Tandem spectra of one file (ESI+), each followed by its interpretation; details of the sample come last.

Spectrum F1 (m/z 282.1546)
strong (>30%): 265.1279 [C11H21O7+ (NH3 lost)] 131.0338 [C5H7O4+ (C6H17NO3 lost)]
medium (5-30%): 59.0521 282.1552 [C11H24NO7+ (precursor)] 247.1181 [C11H19O6+ (H2O + NH3 lost)] 117.0907 [C6H13O2+ (C5H11NO5 lost)] 189.0731
weak (<5%): 207.0877 [C8H15O6+ (C3H9NO lost)] 175.1324 171.0655
ID: C11H24NO7+; most likely C11H20O7 as [M+NH4]+. No structure assigned. Confidence 0.99. Eluted at 0.3 min.

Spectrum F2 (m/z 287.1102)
strong (>30%): 287.1100 [C11H20NaO7+ (precursor)] 243.1197 [C10H20NaO5+ (CO2 lost)]
medium (5-30%): 215.1257 [C9H20NaO4+ (C2O3 lost)] 197.1149 [C9H18NaO3+ (C2H2O4 lost)]
weak (<5%): 155.0685 [C6H12NaO3+ (C5H8O4 lost)] 82.0396 67.0174 199.1272 139.0740 157.0878 198.1244 241.1873 112.0478 126.0635
ID: C11H20NaO7+; most likely C11H20O7 as [M+Na]+. No structure assigned. Confidence 0.97. Eluted at 0.3 min.
Structure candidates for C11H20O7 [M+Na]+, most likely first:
- O=C(O)C(=O)OCCCOCCCOCCCO (in silico), p=9%
- CC(O)COC(C)COC(C)COC(=O)C(=O)O (in silico), p=7%
- other, p=84%

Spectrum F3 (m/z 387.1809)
strong (>30%): 105.0710 [C8H9+] 387.1810 [C22H27O6+ (precursor)]
medium (5-30%): 121.0654 [C8H9O+] 267.1242 [C14H19O5+ (C8H8O lost)]
weak (<5%): 93.0717 281.1014 147.0656 69.0361 119.0485 129.0561 79.0566 103.0541 369.1690 77.0404
ID: C22H27O6+; most likely C22H26O6 as [M+H]+. No structure assigned. Confidence 0.90. Eluted at 0.6 min.
Structure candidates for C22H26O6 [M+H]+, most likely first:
- Cc1ccc(C2OC3COC(c4ccc(C)cc4)OC3C(C(O)CO)O2)cc1, p=51%
- Cc1ccc(C2OCC(C3OC(c4ccc(C)cc4)OC3C(O)CO)O2)cc1, p=5%
- Cc1ccc(C2OCC(C(O)C(O)C3COC(c4ccc(C)cc4)O3)O2)cc1, p=4%
- other, p=40%

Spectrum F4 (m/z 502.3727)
strong (>30%): 502.3731 [C27H52NO7+ (precursor)] 485.3441 [C27H49O7+ (NH3 lost)]
medium (5-30%): 359.2082 [C18H31O7+ (C9H21N lost)] 291.2317 133.0857 121.0667
weak (<5%): 247.2043 [C17H27O+] 165.0881 89.0613 177.1100 209.1215 88.1120 100.1092 71.0881 335.2582 247.2217 271.1485 419.2773
ID: C27H52NO7+; most likely C27H48O7 as [M+NH4]+. No structure assigned. Likely class: Benzene and substituted derivatives. Confidence 0.90. Eluted at 1.4 min.
Structure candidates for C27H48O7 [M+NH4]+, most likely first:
- CCCCCCC(C)(C)c1ccc(OCCOCCOCCOCCOCCOCCO)cc1, p=13%
- CCCCCCCCCc1ccc(OCCOCCOCCOCCOCCOCCO)cc1, p=12%
- other, p=75%

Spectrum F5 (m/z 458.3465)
strong (>30%): 458.3484 [C25H48NO6+ (precursor)] 441.3190 [C25H45O6+ (NH3 lost)] 315.1794 [C16H27O6+ (C9H21N lost)]
medium (5-30%): 121.0645 [C8H9O+] 291.2331 133.0862 165.0916 [C10H13O2+] 89.0602
weak (<5%): 209.1176 [C12H17O3+] 247.2061 [C17H27O+] 337.9763 177.1100 88.1106 147.0855 360.9558
ID: C25H48NO6+; most likely C25H44O6 as [M+NH4]+. No structure assigned. Confidence 0.99. Eluted at 1.5 min.
Structure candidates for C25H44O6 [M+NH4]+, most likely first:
- CCCCCCC(C)(C)c1ccc(OCCOCCOCCOCCOCCO)cc1, p=50%
- CCCCCCCCCc1ccc(OCCOCCOCCOCCOCCO)cc1, p=6%
- CCC(C)CCC(CC)c1ccc(OCCOCCOCCOCCOCCO)cc1, p=4%
- CCCCCC(C)(CC)c1ccc(OCCOCCOCCOCCOCCO)cc1, p=4%
- other, p=36%

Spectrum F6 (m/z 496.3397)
strong (>30%): 496.3378 [C24H51NO7P+ (precursor)]
medium (5-30%): 184.0724 [C5H15NO4P+] 478.3317 [C24H49NO6P+ (H2O lost)]
weak (<5%): 104.1099 283.1790 60.0842 283.1716 313.2826 86.0955 [C5H12N+]
ID: The ion is C24H51NO7P+. Confidence 1.00. Eluted at 1.6 min.

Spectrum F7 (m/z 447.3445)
strong (>30%): 447.3470 [C28H47O4+ (precursor)] 149.0233 [C8H5O3+]
medium (5-30%): 387.0216 307.1889 [C18H27O4+ (C10H20 lost)] 327.0085 85.1011 [C6H13+] 141.1636 [C10H21+] 71.0875 326.9656 280.9581 289.1778 [C18H25O3+ (C10H22O lost)] 327.2873 [C20H39O3+ (C8H8O lost)] 57.0719 324.9568 167.0312 364.1992 342.9673 308.9904 308.9998
weak (<5%): 238.9262 364.2390 194.9636 343.0076 264.9486 367.2821 [C22H39O4+ (C6H8 lost)] 365.1349 346.2135 84.0814
ID: The ion is C28H47O4+. Confidence 0.98. Eluted at 5.3 min.

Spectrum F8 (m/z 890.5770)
strong (>30%): 613.5176 [C40H69O4+]
medium (5-30%): 873.5486 [C46H82O13P+ (NH3 lost)] 890.5747 [C46H85NO13P+ (precursor)] 327.2898 [C20H39O3+]
ID: C46H85NO13P+; most likely C46H81O13P as [M+NH4]+. No structure assigned. Confidence 0.99. Eluted at 5.5 min.

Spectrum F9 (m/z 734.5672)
strong (>30%): 593.5506 [C38H73O4+ (C2H8NO4P lost)] 734.5693 [C40H81NO8P+ (precursor)]
medium (5-30%): 609.2587 699.4010 651.3580
weak (<5%): 356.9914 385.0078 356.9706
ID: phosphatidylethanolamine; PE 35:0; C40H80NO8P; [M+H]+. Eluted at 7.6 min.

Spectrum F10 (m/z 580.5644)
strong (>30%): 562.5559 [C37H72NO2+ (H2O lost)] 264.2681 [C18H34N+]
medium (5-30%): 544.5562 253.2478
weak (<5%): 282.2794 [C18H36NO+] 292.2925 529.4738 254.2506
ID: Head-group and chain ions give ceramide: Cer 18:1;O2/19:0, C37H73NO3, [M+H]+. Double-bond positions are not determined. Eluted at 7.7 min.

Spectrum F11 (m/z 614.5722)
strong (>30%): 579.5321 [C37H71O4+ (H2O + NH3 lost)] 327.2896 [C20H39O3+]
medium (5-30%): 614.5726 [C37H76NO5+ (precursor)]
weak (<5%): 597.5453 341.3055 313.2738
ID: [M+NH4]+ of DG 17:0_17:0, C37H72O5 (rule-based lipid annotation). Eluted at 8.3 min.

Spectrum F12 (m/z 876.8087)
strong (>30%): 876.8010 [C55H106NO6+ (precursor)] 577.5177 [C37H69O4+] 603.5327 [C39H71O4+]
weak (<5%): 575.5030 [C37H67O4+] 579.5338 859.7759
ID: C55H106NO6+; most likely C55H102O6 as [M+NH4]+. No structure assigned. Confidence 1.00. Eluted at 10.6 min.

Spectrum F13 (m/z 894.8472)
strong (>30%): 894.8468 [C56H112NO6+ (precursor)] 607.5647 [C39H75O4+] 579.5337 [C37H71O4+]
ID: C56H112NO6+; most likely C56H108O6 as [M+NH4]+. No structure assigned. Likely class: Glycerolipids. Confidence 0.99. Eluted at 11.0 min.

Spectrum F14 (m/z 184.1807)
strong (>30%): 184.1811 [C10H22N3+ (precursor)] 101.1079 [C5H13N2+ (C5H9N lost)]
medium (5-30%): 82.9993 101.0105 124.0261 142.9419 84.0863 84.0798 [C5H10N+ (C5H12N2 lost)] 59.0608 [C2H7N2+ (C8H15N lost)]
weak (<5%): 142.0737 143.0523 101.9469 142.9330 142.1054 166.1267 142.1359 59.0706 88.1169 156.0916 142.9557
ID: The ion is C10H22N3+. Another ion of the same compound would help confirm this. Confidence 0.90. Eluted at 17.9 min.

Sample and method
Material: lipid standards
Method: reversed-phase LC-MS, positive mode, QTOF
Run type: standard
Data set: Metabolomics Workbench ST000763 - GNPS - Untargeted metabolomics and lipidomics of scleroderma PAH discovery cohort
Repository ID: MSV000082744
